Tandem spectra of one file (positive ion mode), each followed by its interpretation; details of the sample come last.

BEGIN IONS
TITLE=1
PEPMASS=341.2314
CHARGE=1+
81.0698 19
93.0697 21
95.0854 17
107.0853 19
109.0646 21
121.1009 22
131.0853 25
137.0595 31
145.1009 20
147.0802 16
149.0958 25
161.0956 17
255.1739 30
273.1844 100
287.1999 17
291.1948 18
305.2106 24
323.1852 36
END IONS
Ion C19H33O5+, likely [M+H]+ of C19H32O5; structure open. Estimated probability 0.96. RT 4.7 min.
Peak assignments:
305.2106 C19H29O3+
291.1948 C18H27O3+
287.1999 C19H27O2+
273.1844 C18H25O2+
255.1739 C18H23O+
161.0956 C11H13O+
149.0958 C10H13O+
147.0802 C10H11O+
145.1009 C11H13+
137.0595 C8H9O2+
131.0853 C10H11+
109.0646 C7H9O+
107.0853 C8H11+
95.0854 C7H11+
93.0697 C7H9+
81.0698 C6H9+

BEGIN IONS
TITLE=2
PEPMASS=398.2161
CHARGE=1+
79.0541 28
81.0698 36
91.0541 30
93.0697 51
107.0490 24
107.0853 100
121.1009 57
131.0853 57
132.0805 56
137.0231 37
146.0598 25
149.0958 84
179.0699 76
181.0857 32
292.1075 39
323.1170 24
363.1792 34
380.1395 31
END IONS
Ion formula C20H32NO7+; adduct and structure open. Estimated probability 1.00. RT 4.6 min.
Peak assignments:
363.1792 C20H27O6+
181.0857 C10H13O3+
179.0699 C10H11O3+
149.0958 C10H13O+
137.0231 C7H5O3+
131.0853 C10H11+
107.0853 C8H11+
107.0490 C7H7O+
93.0697 C7H9+
91.0541 C7H7+
81.0698 C6H9+
79.0541 C6H7+

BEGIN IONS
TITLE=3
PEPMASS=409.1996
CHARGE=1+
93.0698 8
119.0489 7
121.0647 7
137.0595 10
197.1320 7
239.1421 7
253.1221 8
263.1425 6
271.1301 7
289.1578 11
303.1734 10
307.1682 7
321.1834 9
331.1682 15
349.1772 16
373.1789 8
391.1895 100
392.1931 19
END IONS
Ion formula C25H29O5+; adduct and structure open. Estimated probability 0.99. RT 4.8 min.
Peak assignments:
391.1895 C25H27O4+
373.1789 C25H25O3+
331.1682 C23H23O2+
321.1834 C22H25O2+
307.1682 C21H23O2+
303.1734 C22H23O+
289.1578 C21H21O+
263.1425 C19H19O+
253.1221 C17H17O2+
239.1421 C17H19O+
197.1320 C15H17+
137.0595 C8H9O2+
121.0647 C8H9O+
119.0489 C8H7O+
93.0698 C7H9+

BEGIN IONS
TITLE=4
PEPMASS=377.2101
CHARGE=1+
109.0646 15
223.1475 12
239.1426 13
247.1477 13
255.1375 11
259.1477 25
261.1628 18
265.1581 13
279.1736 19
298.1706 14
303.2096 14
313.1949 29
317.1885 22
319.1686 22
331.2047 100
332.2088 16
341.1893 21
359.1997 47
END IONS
Ion formula C25H29O3+; adduct and structure open. Estimated probability 0.99. RT 4.8 min.
Peak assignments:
359.1997 C25H27O2+
341.1893 C25H25O+
331.2047 C24H27O+
319.1686 C22H23O2+
317.1885 C23H25O+
313.1949 C24H25+
303.2096 C23H27+
298.1706 C23H22+•
279.1736 C20H23O+
265.1581 C19H21O+
261.1628 C20H21+
259.1477 C20H19+
255.1375 C17H19O2+
247.1477 C19H19+
239.1426 C17H19O+
223.1475 C17H19+
109.0646 C7H9O+

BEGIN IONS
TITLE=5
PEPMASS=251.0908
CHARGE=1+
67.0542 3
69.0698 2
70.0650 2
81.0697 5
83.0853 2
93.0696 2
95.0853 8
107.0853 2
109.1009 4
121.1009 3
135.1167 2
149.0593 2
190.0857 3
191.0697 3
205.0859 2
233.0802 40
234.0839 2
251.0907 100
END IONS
C13H14O5, seen as [M+H]+; assigned to Citrinin, CC1=C2C(=COC(C)C2C)C(=O)C(C(=O)O)=C1O. Estimated probability 1.00. RT 5.0 min.
Possible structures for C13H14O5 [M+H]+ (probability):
1.00 Citrinin, CC1=C2C(=COC(C)C2C)C(=O)C(C(=O)O)=C1O
0.00 not listed
Peak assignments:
251.0907 C13H15O5+ (precursor)
233.0802 C13H13O4+
205.0859 C12H13O3+
191.0697 C11H11O3+
149.0593 C9H9O2+
135.1167 C10H15+
107.0853 C8H11+
95.0853 C7H11+
93.0696 C7H9+
81.0697 C6H9+
69.0698 C5H9+
67.0542 C5H7+

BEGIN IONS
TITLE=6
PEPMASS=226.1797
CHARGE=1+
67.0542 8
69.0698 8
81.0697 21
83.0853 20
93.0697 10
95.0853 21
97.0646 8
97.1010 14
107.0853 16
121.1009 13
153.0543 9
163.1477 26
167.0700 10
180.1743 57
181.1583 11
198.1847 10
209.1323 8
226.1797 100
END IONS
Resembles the [M+H-H2O]+ spectrum of FA 13:1;O2 (m/z 227.1642); the precursor differs by +HN -O. 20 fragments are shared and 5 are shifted. Ion formula C13H24NO2+. The link is tentative. RT 4.6 min.
Peak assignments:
226.1797 C13H24NO2+ (precursor)
181.1583 C12H21O+
180.1743 C12H22N+
163.1477 C12H19+
107.0853 C8H11+
97.1010 C7H13+
97.0646 C6H9O+
95.0853 C7H11+
93.0697 C7H9+
83.0853 C6H11+
81.0697 C6H9+
69.0698 C5H9+
67.0542 C5H7+

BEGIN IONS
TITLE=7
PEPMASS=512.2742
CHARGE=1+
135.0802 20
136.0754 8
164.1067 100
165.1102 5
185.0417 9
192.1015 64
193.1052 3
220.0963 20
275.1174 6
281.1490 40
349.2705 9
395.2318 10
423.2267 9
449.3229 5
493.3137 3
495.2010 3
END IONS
Ion C28H38N3O6+, likely [M+H]+ of C28H37N3O6; structure open. Likely class: Carboxylic acids and derivatives. Estimated probability 0.98. RT 4.7 min.
Peak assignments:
423.2267 C25H31N2O4+
395.2318 C24H31N2O3+
281.1490 C14H21N2O4+
275.1174 C18H15N2O+
220.0963 C12H14NO3+
192.1015 C11H14NO2+
164.1067 C10H14NO+
136.0754 C8H10NO+
135.0802 C9H11O+

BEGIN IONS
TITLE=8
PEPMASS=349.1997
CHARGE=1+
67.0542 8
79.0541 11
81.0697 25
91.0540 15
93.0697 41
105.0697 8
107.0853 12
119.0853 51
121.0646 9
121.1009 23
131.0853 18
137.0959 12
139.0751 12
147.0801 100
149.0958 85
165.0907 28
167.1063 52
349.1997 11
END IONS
Ion C20H29O5+, likely [M+H]+ of C20H28O5; structure open. Estimated probability 0.84. RT 4.9 min.
Peak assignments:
349.1997 C20H29O5+ (precursor)
167.1063 C10H15O2+
165.0907 C10H13O2+
149.0958 C10H13O+
147.0801 C10H11O+
139.0751 C8H11O2+
137.0959 C9H13O+
131.0853 C10H11+
121.0646 C8H9O+
119.0853 C9H11+
107.0853 C8H11+
105.0697 C8H9+
93.0697 C7H9+
91.0540 C7H7+
81.0697 C6H9+
79.0541 C6H7+
67.0542 C5H7+

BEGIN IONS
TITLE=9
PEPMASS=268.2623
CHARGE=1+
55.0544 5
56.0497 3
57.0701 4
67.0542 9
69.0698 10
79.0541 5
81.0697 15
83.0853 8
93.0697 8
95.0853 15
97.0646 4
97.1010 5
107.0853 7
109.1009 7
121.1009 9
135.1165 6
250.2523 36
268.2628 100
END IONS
Ion formula C17H34NO+; adduct and structure open. Estimated probability 1.00. RT 4.9 min.
Peak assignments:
268.2628 C17H34NO+ (precursor)
250.2523 C17H32N+
135.1165 C10H15+
109.1009 C8H13+
107.0853 C8H11+
97.1010 C7H13+
97.0646 C6H9O+
95.0853 C7H11+
93.0697 C7H9+
83.0853 C6H11+
81.0697 C6H9+
79.0541 C6H7+
69.0698 C5H9+
67.0542 C5H7+
57.0701 C4H9+
56.0497 C3H6N+
55.0544 C4H7+

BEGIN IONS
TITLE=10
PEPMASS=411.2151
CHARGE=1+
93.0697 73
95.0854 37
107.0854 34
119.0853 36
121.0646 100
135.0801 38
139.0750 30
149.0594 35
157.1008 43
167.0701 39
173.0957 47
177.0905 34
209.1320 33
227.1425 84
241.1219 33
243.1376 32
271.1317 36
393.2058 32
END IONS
Formula only (level 4): ion C25H31O5+; adduct uncertain. RT 5.0 min.
Peak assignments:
393.2058 C25H29O4+
271.1317 C17H19O3+
243.1376 C16H19O2+
241.1219 C16H17O2+
227.1425 C16H19O+
209.1320 C16H17+
177.0905 C11H13O2+
173.0957 C12H13O+
167.0701 C9H11O3+
157.1008 C12H13+
149.0594 C9H9O2+
139.0750 C8H11O2+
135.0801 C9H11O+
121.0646 C8H9O+
119.0853 C9H11+
107.0854 C8H11+
95.0854 C7H11+
93.0697 C7H9+

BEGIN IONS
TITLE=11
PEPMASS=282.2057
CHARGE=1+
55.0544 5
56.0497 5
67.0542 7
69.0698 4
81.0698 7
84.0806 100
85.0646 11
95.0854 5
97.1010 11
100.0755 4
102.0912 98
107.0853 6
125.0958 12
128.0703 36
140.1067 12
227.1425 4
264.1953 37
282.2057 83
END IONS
Ion C16H28NO3+, likely [M+H]+ of C16H27NO3; structure open. Likely class: Pyrrolidines. Estimated probability 0.95. RT 4.9 min.
Possible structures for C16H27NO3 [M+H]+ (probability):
0.25 CC=CCCCCC(=O)C(C)C(=O)N1CCCC1CO
0.75 not listed
Peak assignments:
282.2057 C16H28NO3+ (precursor)
264.1953 C16H26NO2+
140.1067 C8H14NO+
128.0703 C6H10NO2+
125.0958 C8H13O+
107.0853 C8H11+
102.0912 C5H12NO+
100.0755 C5H10NO+
97.1010 C7H13+
95.0854 C7H11+
85.0646 C5H9O+
84.0806 C5H10N+
81.0698 C6H9+
69.0698 C5H9+
67.0542 C5H7+
56.0497 C3H6N+
55.0544 C4H7+

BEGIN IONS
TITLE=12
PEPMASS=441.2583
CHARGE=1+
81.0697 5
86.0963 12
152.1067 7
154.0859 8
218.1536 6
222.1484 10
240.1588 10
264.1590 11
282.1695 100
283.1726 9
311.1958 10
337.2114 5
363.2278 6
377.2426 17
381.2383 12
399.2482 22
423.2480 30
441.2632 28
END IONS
Formula C22H36N2O7 ([M+H]+), rings plus double bonds: 6. No structure assigned. RT 4.5 min.
Peak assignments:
441.2632 C22H37N2O7+ (precursor)
423.2480 C22H35N2O6+
399.2482 C20H35N2O6+
381.2383 C20H33N2O5+
377.2426 C21H33N2O4+
363.2278 C20H31N2O4+
337.2114 C18H29N2O4+
311.1958 C16H27N2O4+
282.1695 C15H24NO4+
264.1590 C15H22NO3+
240.1588 C13H22NO3+
222.1484 C13H20NO2+
218.1536 C14H20NO+
154.0859 C8H12NO2+
152.1067 C9H14NO+
86.0963 C5H12N+
81.0697 C6H9+

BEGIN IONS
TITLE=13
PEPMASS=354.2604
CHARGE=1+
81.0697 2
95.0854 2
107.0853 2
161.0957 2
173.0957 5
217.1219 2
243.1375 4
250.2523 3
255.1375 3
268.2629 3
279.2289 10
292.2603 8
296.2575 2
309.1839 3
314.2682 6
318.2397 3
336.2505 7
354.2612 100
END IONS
Ion C18H37NNaO4+, likely [M+Na]+ of C18H37NO4; structure open. Estimated probability 0.97. RT 4.9 min.
Possible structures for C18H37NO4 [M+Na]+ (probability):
0.13 Simplifungin, CCCCCCC(O)CCCCCCCCC(O)C(N)C(=O)O
0.87 not listed
Peak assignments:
354.2612 C18H37NNaO4+ (precursor)
336.2505 C18H35NNaO3+
314.2682 C18H36NO3+
296.2575 C18H34NO2+
292.2603 C17H35NNaO+
279.2289 C16H32NaO2+
268.2629 C17H34NO+
250.2523 C17H32N+
161.0957 C11H13O+
107.0853 C8H11+
95.0854 C7H11+
81.0697 C6H9+

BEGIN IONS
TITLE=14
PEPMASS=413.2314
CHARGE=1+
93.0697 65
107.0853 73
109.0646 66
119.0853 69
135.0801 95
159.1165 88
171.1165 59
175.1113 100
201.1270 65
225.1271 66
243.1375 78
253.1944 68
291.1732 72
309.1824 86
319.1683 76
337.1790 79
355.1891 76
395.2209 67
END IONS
Tentative composition C25H33O5+. This ion alone may not settle the call. Estimated probability 0.78. RT 4.8 min.
Peak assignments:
395.2209 C25H31O4+
355.1891 C22H27O4+
337.1790 C22H25O3+
319.1683 C22H23O2+
291.1732 C21H23O+
253.1944 C19H25+
243.1375 C16H19O2+
225.1271 C16H17O+
201.1270 C14H17O+
175.1113 C12H15O+
171.1165 C13H15+
159.1165 C12H15+
135.0801 C9H11O+
119.0853 C9H11+
109.0646 C7H9O+
107.0853 C8H11+
93.0697 C7H9+

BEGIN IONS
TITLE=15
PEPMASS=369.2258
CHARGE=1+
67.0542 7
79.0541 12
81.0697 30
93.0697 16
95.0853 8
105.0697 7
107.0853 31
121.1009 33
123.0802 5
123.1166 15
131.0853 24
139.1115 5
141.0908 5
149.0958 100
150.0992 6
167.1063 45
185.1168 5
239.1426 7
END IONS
Ion formula C20H33O6+; adduct and structure open. Estimated probability 0.99. RT 4.8 min.
Peak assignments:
239.1426 C17H19O+
185.1168 C10H17O3+
167.1063 C10H15O2+
149.0958 C10H13O+
141.0908 C8H13O2+
139.1115 C9H15O+
131.0853 C10H11+
123.1166 C9H15+
123.0802 C8H11O+
107.0853 C8H11+
105.0697 C8H9+
95.0853 C7H11+
93.0697 C7H9+
81.0697 C6H9+
79.0541 C6H7+
67.0542 C5H7+

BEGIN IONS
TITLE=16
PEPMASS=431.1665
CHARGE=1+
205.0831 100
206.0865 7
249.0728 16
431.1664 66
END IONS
Ion C21H28NaO8+, likely [M+Na]+ of C21H28O8; structure open. Likely class: Prenol lipids. Estimated probability 0.97. RT 4.5 min.
Peak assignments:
431.1664 C21H28NaO8+ (precursor)
249.0728 C11H14NaO5+
205.0831 C10H14NaO3+

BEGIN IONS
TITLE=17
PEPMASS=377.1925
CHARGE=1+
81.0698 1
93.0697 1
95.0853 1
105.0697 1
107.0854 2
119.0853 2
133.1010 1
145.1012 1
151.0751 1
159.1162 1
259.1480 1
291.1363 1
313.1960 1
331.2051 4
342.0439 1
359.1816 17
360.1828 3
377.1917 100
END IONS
Ion C19H30NaO6+, likely [M+Na]+ of C19H30O6; structure open. Estimated probability 0.97. RT 4.7 min.
Peak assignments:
377.1917 C19H30NaO6+ (precursor)
359.1816 C19H28NaO5+
159.1162 C12H15+
151.0751 C9H11O2+
145.1012 C11H13+
133.1010 C10H13+
119.0853 C9H11+
107.0854 C8H11+
105.0697 C8H9+
95.0853 C7H11+
93.0697 C7H9+
81.0698 C6H9+

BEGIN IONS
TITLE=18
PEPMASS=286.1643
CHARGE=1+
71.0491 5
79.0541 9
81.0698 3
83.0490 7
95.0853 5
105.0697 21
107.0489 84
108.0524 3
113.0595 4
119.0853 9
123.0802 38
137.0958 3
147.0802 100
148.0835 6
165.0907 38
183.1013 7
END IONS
Ion C14H24NO5+, likely [M+NH4]+ of C14H20O5; structure open. Estimated probability 0.97. RT 4.5 min.
Peak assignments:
183.1013 C10H15O3+
165.0907 C10H13O2+
147.0802 C10H11O+
123.0802 C8H11O+
119.0853 C9H11+
113.0595 C6H9O2+
107.0489 C7H7O+
105.0697 C8H9+
95.0853 C7H11+
83.0490 C5H7O+
79.0541 C6H7+
71.0491 C4H7O+

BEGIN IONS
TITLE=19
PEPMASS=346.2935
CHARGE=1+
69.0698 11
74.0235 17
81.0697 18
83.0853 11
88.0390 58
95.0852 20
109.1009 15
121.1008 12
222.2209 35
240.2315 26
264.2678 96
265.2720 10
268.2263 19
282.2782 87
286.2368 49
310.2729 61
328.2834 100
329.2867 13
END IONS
Ion C19H40NO4+, likely [M+H]+ of C19H39NO4; structure open. Estimated probability 0.85. RT 5.0 min.
Peak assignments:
328.2834 C19H38NO3+
310.2729 C19H36NO2+
286.2368 C16H32NO3+
282.2782 C18H36NO+
268.2263 C16H30NO2+
264.2678 C18H34N+
240.2315 C15H30NO+
109.1009 C8H13+
95.0852 C7H11+
88.0390 C3H6NO2+
83.0853 C6H11+
81.0697 C6H9+
74.0235 C2H4NO2+
69.0698 C5H9+

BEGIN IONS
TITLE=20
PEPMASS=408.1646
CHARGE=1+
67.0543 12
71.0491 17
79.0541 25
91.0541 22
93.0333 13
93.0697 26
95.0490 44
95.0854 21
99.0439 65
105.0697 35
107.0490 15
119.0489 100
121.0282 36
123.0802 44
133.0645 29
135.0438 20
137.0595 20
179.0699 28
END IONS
Ion C20H26NO8+, likely [M+NH4]+ of C20H22O8; structure open. Estimated probability 0.97. RT 4.7 min.
Peak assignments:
179.0699 C10H11O3+
137.0595 C8H9O2+
135.0438 C8H7O2+
133.0645 C9H9O+
123.0802 C8H11O+
121.0282 C7H5O2+
119.0489 C8H7O+
107.0490 C7H7O+
105.0697 C8H9+
99.0439 C5H7O2+
95.0854 C7H11+
95.0490 C6H7O+
93.0697 C7H9+
93.0333 C6H5O+
91.0541 C7H7+
79.0541 C6H7+
71.0491 C4H7O+
67.0543 C5H7+

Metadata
Source: Alternaria
Instrument: Q Exactive
Sample: material: fungal culture extract; extract: ethyl acetate; time: 3 weeks; method: C18 reverse phase, positive ESI, Q Exactive
Dataset: Chemical and Genetic Fungal Diversity
Keywords: LCMS, ALTERNARIA
MassIVE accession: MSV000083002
